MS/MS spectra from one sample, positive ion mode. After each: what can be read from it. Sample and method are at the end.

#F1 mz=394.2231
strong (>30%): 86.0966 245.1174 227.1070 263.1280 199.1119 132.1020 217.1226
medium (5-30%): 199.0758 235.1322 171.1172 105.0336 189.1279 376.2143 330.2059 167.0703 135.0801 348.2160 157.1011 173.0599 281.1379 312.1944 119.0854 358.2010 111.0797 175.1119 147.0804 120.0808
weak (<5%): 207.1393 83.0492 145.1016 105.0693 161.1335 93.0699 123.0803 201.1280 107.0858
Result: Peaks explained: 263.1280 C15H19O4+, 245.1174 C15H17O3+, 217.1226 C14H17O2+, 199.1119 C14H15O+, 132.1020 C6H14NO2+, 86.0966 C5H12N+. Ion C21H32NO6+, likely [M+H]+ of C21H31NO6; structure open. RT 191 s.

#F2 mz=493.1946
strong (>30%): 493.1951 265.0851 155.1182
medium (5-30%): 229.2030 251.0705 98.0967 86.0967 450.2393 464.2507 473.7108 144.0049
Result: Ion C25H30N2NaO7+, likely [M+Na]+ of C25H30N2O7; structure open. This ion alone may not settle the call. RT 194 s.

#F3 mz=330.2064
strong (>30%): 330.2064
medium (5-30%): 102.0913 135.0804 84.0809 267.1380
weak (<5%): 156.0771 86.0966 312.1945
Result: Main product ions: 135.0804 C9H11O+, 102.0913 C5H12NO+, 84.0809 C5H10N+. The ion is C20H28NO3+. Likely class: Benzene and substituted derivatives. RT 194 s.

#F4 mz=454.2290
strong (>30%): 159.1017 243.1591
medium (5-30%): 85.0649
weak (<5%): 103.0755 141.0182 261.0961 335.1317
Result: Main product ions: 243.1591 C13H23O4+, 159.1017 C8H15O3+, 85.0649 C5H9O+. Ion C19H36NO11+, likely [M+NH4]+ of C19H32O11; structure open. RT 218 s.

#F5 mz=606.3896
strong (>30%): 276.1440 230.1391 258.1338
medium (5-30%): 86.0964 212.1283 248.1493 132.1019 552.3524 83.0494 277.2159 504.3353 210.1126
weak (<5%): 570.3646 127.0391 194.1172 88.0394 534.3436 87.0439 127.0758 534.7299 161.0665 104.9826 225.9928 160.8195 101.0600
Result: Unknown. RT 219 s.

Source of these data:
Sample origin: Zea mays, Bacillus subtilis
Instrument: Q-Exactive
Preparation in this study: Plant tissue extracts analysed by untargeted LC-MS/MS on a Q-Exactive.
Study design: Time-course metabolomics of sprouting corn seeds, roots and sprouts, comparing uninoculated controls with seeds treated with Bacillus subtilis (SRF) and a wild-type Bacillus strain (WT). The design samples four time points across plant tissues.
Time: time point T3
Material: seed
Study: Corn Time Laps II
